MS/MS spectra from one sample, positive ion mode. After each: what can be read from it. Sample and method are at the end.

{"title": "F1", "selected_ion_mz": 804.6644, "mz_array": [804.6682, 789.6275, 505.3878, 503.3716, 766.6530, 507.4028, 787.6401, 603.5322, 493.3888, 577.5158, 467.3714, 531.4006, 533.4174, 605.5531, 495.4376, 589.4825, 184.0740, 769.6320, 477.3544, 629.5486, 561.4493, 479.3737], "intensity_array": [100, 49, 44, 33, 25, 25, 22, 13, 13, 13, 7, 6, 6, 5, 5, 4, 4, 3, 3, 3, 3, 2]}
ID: Unassigned. Retention time: 8.4 min.

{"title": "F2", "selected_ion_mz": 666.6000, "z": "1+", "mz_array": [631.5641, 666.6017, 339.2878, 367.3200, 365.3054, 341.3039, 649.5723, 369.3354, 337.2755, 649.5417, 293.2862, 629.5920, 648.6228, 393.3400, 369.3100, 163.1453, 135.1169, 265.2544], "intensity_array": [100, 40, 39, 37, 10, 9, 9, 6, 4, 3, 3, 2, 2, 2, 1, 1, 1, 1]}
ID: Fragments are those of a diacylglycerol. Mass fits DG 18:1_20:1, C41H76O5, as [M+NH4]+. Double-bond positions are not determined. Retention time: 8.5 min.
Peaks:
  339.2878 = C21H39O3+
  341.3039 = C21H41O3+
  365.3054 = C23H41O3+
  367.3200 = C23H43O3+
  369.3354 = C23H45O3+
  631.5641 = C41H75O4+ loss of H2O + NH3
  649.5723 = C41H77O5+ loss of NH3
  666.6017 = C41H80NO5+ (precursor)

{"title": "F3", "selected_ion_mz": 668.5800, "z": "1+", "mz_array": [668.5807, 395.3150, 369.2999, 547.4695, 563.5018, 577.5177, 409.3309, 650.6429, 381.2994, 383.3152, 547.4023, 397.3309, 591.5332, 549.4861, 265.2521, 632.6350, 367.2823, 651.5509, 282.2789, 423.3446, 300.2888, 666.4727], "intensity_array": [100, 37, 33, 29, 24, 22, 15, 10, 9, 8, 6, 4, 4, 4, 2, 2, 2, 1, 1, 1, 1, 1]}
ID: Tentative composition C40H78NO6+. Retention time: 8.6 min.
Peaks:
  265.2521 = C18H33O+
  367.2823 = C22H39O4+
  369.2999 = C22H41O4+
  381.2994 = C23H41O4+
  383.3152 = C23H43O4+
  395.3150 = C24H43O4+
  397.3309 = C24H45O4+
  409.3309 = C25H45O4+
  549.4861 = C35H65O4+
  563.5018 = C36H67O4+
  577.5177 = C37H69O4+ loss of C3H9NO2
  591.5332 = C38H71O4+ loss of C2H7NO2
  668.5807 = C40H78NO6+ (precursor)

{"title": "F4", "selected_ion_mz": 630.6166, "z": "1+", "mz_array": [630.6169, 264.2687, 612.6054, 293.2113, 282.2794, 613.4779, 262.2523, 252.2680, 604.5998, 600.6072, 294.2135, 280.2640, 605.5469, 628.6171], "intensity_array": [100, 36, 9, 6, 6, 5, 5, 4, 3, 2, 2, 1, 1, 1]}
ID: The ion is C42H80NO2+. (p = 1.00). Retention time: 8.5 min.
Peaks:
  252.2680 = C17H34N+
  262.2523 = C18H32N+
  264.2687 = C18H34N+
  282.2794 = C18H36NO+
  600.6072 = C41H78NO+ loss of CH2O
  604.5998 = C40H78NO2+ loss of C2H2
  612.6054 = C42H78NO+ loss of H2O
  630.6169 = C42H80NO2+ (precursor)

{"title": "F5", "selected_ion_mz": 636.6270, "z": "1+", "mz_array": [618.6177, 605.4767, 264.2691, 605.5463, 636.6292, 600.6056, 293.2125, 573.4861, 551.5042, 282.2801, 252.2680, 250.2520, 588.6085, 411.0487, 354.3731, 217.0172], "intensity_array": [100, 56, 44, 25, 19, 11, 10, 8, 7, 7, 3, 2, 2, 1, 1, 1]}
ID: Fragments are those of a ceramide. Mass fits Cer 18:1;O2/23:0, C41H81NO3, as [M+H]+. Double-bond positions are not determined. Retention time: 8.7 min.
Peaks:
  264.2691 = C18H34N+
  282.2801 = C18H36NO+
  600.6056 = C41H78NO+ loss of 2 H2O
  618.6177 = C41H80NO2+ loss of H2O
  636.6292 = C41H82NO3+ (precursor)

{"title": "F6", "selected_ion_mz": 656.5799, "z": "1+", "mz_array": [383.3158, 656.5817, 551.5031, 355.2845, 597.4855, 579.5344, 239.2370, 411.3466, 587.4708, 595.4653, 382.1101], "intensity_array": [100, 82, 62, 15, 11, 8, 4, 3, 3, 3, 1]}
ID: Likely formula C39H74O6 ([M+NH4]+, ion C39H78NO6+). Class: Glycerolipids. (p = 0.99). Retention time: 8.7 min.
Peaks:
  355.2845 = C21H39O4+
  383.3158 = C23H43O4+
  551.5031 = C35H67O4+
  579.5344 = C37H71O4+ loss of C2H7NO2
  656.5817 = C39H78NO6+ (precursor)

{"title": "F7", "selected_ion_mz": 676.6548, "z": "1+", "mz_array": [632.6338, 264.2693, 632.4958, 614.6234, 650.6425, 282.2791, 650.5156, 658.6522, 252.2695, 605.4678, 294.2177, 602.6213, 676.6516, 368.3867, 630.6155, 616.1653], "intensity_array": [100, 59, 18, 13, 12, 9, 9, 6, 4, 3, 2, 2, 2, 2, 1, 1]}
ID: Lipid: Cer 18:1;O2/26:1 (C44H85NO3, [M+H]+). Double-bond positions are not determined. Retention time: 8.9 min.
Peaks:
  264.2693 = C18H34N+
  282.2791 = C18H36NO+
  614.6234 = C42H80NO+ loss of C2H6O2
  632.6338 = C42H82NO2+ loss of C2H4O
  650.6425 = C42H84NO3+ loss of C2H2
  658.6522 = C44H84NO2+ loss of H2O

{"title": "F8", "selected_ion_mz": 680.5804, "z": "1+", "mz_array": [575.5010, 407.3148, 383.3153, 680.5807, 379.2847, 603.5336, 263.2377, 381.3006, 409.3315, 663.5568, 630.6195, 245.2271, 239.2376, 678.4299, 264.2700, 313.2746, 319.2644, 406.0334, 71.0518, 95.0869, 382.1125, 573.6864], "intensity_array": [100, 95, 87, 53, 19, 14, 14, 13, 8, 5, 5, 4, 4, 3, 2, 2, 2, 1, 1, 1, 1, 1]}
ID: Likely formula C41H74O6 ([M+NH4]+, ion C41H78NO6+). Class: Glycerolipids. (p = 0.99). Retention time: 8.5 min.
Peaks:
  245.2271 = C18H29+
  263.2377 = C18H31O+
  379.2847 = C23H39O4+
  381.3006 = C23H41O4+
  383.3153 = C23H43O4+
  407.3148 = C25H43O4+
  409.3315 = C25H45O4+
  575.5010 = C37H67O4+
  603.5336 = C39H71O4+ loss of C2H7NO2
  663.5568 = C41H75O6+ loss of NH3
  680.5807 = C41H78NO6+ (precursor)

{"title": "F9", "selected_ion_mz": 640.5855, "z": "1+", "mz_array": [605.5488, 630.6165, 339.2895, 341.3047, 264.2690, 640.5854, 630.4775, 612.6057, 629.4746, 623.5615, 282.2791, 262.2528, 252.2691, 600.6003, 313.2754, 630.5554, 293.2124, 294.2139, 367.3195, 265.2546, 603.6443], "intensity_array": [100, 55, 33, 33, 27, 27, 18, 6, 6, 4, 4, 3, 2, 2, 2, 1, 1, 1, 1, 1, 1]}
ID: The ion is C39H78NO5+. Class: Glycerolipids. (p = 1.00). Retention time: 8.5 min.
Peaks:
  264.2690 = C18H34N+
  282.2791 = C18H36NO+
  339.2895 = C21H39O3+
  341.3047 = C21H41O3+
  605.5488 = C39H73O4+ loss of H2O + NH3
  623.5615 = C39H75O5+ loss of NH3
  640.5854 = C39H78NO5+ (precursor)

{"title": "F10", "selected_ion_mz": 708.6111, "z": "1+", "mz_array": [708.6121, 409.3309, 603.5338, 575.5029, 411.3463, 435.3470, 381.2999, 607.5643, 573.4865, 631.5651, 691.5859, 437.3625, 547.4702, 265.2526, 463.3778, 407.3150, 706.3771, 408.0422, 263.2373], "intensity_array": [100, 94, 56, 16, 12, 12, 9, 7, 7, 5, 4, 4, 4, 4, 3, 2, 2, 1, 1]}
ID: Likely formula C43H78O6 ([M+NH4]+, ion C43H82NO6+). Class: Glycerolipids. (p = 0.97). Retention time: 8.8 min.
Peaks:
  381.2999 = C23H41O4+
  409.3309 = C25H45O4+
  411.3463 = C25H47O4+
  435.3470 = C27H47O4+
  575.5029 = C37H67O4+
  603.5338 = C39H71O4+
  607.5643 = C39H75O4+
  631.5651 = C41H75O4+ loss of C2H7NO2
  691.5859 = C43H79O6+ loss of NH3
  708.6121 = C43H82NO6+ (precursor)

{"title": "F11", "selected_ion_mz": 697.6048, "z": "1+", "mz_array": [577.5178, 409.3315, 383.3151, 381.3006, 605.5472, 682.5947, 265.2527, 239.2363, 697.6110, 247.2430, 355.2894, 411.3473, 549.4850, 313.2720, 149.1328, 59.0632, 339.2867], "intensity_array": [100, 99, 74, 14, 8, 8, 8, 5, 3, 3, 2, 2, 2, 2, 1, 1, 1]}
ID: The ion is C41H81N2O6+. This ion alone may not settle the call. (p = 0.93). Retention time: 8.8 min.
Peaks:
  239.2363 = C16H31O+
  265.2527 = C18H33O+
  381.3006 = C23H41O4+
  383.3151 = C23H43O4+
  409.3315 = C25H45O4+
  697.6110 = C41H81N2O6+ (precursor)

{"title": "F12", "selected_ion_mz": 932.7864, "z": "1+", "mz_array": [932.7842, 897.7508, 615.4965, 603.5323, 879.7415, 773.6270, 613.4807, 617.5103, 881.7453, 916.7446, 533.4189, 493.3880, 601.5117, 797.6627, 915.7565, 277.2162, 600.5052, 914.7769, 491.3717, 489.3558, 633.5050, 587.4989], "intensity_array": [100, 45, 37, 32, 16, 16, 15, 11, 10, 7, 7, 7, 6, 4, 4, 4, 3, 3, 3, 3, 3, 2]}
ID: The ion is C57H106NO8+. (p = 0.99). Retention time: 8.8 min.
Peaks:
  277.2162 = C18H29O2+
  491.3717 = C30H51O5+
  493.3880 = C30H53O5+
  533.4189 = C33H57O5+
  603.5323 = C39H71O4+
  615.4965 = C39H67O5+
  617.5103 = C39H69O5+
  633.5050 = C39H69O6+
  773.6270 = C48H85O7+
  879.7415 = C57H99O6+ loss of 2 H2O + NH3
  897.7508 = C57H101O7+ loss of H2O + NH3
  914.7769 = C57H104NO7+ loss of H2O
  932.7842 = C57H106NO8+ (precursor)

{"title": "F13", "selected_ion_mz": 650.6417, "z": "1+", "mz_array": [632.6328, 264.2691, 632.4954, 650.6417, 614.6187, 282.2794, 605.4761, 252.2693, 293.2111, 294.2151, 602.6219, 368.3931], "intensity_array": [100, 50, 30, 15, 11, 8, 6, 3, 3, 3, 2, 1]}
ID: Lipid: Cer 18:1;O2/24:0 (C42H83NO3, [M+H]+). Double-bond positions are not determined. Retention time: 8.9 min.
Peaks:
  264.2691 = C18H34N+
  282.2794 = C18H36NO+
  632.6328 = C42H82NO2+ loss of H2O
  650.6417 = C42H84NO3+ (precursor)

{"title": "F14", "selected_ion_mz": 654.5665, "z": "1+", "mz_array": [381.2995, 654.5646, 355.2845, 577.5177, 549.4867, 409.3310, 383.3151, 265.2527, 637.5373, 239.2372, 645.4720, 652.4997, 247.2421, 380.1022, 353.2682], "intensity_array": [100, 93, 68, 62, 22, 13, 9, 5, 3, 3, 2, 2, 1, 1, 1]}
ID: The ion is C39H76NO6+. Class: Glycerolipids. (p = 0.99). Retention time: 8.3 min.
Peaks:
  265.2527 = C18H33O+
  355.2845 = C21H39O4+
  381.2995 = C23H41O4+
  383.3151 = C23H43O4+
  409.3310 = C25H45O4+
  549.4867 = C35H65O4+
  577.5177 = C37H69O4+ loss of C2H7NO2
  654.5646 = C39H76NO6+ (precursor)

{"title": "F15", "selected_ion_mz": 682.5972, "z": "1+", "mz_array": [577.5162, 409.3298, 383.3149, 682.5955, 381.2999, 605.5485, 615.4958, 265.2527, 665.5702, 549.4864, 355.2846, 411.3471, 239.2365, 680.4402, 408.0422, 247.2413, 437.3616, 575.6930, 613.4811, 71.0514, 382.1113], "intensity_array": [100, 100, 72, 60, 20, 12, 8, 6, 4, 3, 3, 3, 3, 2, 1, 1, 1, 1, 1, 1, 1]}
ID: Level 3: TG 38:1 | C41H76O6 | [M+NH4]+. Sum composition; the individual chains are not resolved. Retention time: 8.8 min.
Peaks:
  265.2527 = C18H33O+
  381.2999 = C23H41O4+
  383.3149 = C23H43O4+
  409.3298 = C25H45O4+
  577.5162 = C37H69O4+
  605.5485 = C39H73O4+ loss of C2H7NO2
  682.5955 = C41H80NO6+ (precursor)

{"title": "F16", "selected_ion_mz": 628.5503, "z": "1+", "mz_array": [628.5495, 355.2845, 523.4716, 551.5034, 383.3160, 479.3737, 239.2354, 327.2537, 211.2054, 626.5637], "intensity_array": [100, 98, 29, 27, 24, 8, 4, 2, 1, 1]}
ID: The ion is C37H74NO6+. Class: Glycerolipids. (p = 1.00). Retention time: 8.3 min.
Peaks:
  355.2845 = C21H39O4+
  383.3160 = C23H43O4+
  523.4716 = C33H63O4+
  551.5034 = C35H67O4+ loss of C2H7NO2
  628.5495 = C37H74NO6+ (precursor)

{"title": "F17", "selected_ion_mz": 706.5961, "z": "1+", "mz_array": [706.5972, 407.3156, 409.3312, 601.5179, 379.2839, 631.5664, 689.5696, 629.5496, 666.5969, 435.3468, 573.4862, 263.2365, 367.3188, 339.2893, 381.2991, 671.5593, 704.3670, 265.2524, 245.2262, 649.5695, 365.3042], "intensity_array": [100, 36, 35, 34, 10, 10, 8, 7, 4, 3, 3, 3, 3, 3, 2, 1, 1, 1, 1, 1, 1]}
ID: [M+NH4]+ of TG 40:3, C43H76O6 (rule-based lipid annotation). Only the total of carbons and double bonds is known. Retention time: 8.5 min.
Peaks:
  263.2365 = C18H31O+
  339.2893 = C21H39O3+
  367.3188 = C23H43O3+
  379.2839 = C23H39O4+
  381.2991 = C23H41O4+
  407.3156 = C25H43O4+
  409.3312 = C25H45O4+
  435.3468 = C27H47O4+
  573.4862 = C37H65O4+
  601.5179 = C39H69O4+
  629.5496 = C41H73O4+ loss of C2H7NO2
  631.5664 = C41H75O4+ loss of C2H5NO2
  689.5696 = C43H77O6+ loss of NH3
  706.5972 = C43H80NO6+ (precursor)

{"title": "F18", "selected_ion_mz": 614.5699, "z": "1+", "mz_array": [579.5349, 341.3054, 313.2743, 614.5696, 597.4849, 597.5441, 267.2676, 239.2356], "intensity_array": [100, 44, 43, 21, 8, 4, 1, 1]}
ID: Fragments are those of a diacylglycerol. Mass fits DG 16:0_18:0, C37H72O5, as [M+NH4]+. The spectrum gives chain length, not branching or attachment site. Retention time: 8.4 min.
Peaks:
  313.2743 = C19H37O3+
  341.3054 = C21H41O3+
  579.5349 = C37H71O4+ loss of H2O + NH3
  597.5441 = C37H73O5+ loss of NH3
  614.5696 = C37H76NO5+ (precursor)

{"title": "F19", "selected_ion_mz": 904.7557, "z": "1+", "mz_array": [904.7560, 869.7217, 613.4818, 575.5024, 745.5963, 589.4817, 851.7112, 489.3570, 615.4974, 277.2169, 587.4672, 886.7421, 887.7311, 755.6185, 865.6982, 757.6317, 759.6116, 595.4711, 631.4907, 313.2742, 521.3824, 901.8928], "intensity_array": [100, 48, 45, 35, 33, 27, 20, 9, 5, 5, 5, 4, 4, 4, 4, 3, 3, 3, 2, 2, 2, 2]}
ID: Likely formula C55H98O8 ([M+NH4]+, ion C55H102NO8+). Class: Glycerolipids. (p = 0.97). Retention time: 8.4 min.
Peaks:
  277.2169 = C18H29O2+
  489.3570 = C30H49O5+
  575.5024 = C37H67O4+
  587.4672 = C37H63O5+
  589.4817 = C37H65O5+
  615.4974 = C39H67O5+
  631.4907 = C39H67O6+
  745.5963 = C46H81O7+
  757.6317 = C48H85O6+
  759.6116 = C47H83O7+
  851.7112 = C55H95O6+ loss of 2 H2O + NH3
  869.7217 = C55H97O7+ loss of H2O + NH3
  887.7311 = C55H99O8+ loss of NH3
  904.7560 = C55H102NO8+ (precursor)

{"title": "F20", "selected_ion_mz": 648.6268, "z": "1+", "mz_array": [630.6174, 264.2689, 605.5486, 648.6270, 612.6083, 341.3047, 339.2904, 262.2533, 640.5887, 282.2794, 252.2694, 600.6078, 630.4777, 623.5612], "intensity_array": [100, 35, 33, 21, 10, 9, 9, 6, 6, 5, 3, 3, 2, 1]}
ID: [M+H]+ of Cer 18:1;O2/24:1, C42H81NO3 (rule-based lipid annotation). Double-bond positions are not determined. Retention time: 8.5 min.
Peaks:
  262.2533 = C18H32N+
  264.2689 = C18H34N+
  282.2794 = C18H36NO+
  339.2904 = C21H39O3+
  341.3047 = C21H41O3+
  612.6083 = C42H78NO+ loss of 2 H2O
  630.6174 = C42H80NO2+ loss of H2O
  648.6270 = C42H82NO3+ (precursor)

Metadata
Organism or sample type: Rattus norvegicus
Preparation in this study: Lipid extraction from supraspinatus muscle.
Sample: time: 60 days after surgery; material: supraspinatus muscle; setting: left shoulder; health: rotator cuff tear
Data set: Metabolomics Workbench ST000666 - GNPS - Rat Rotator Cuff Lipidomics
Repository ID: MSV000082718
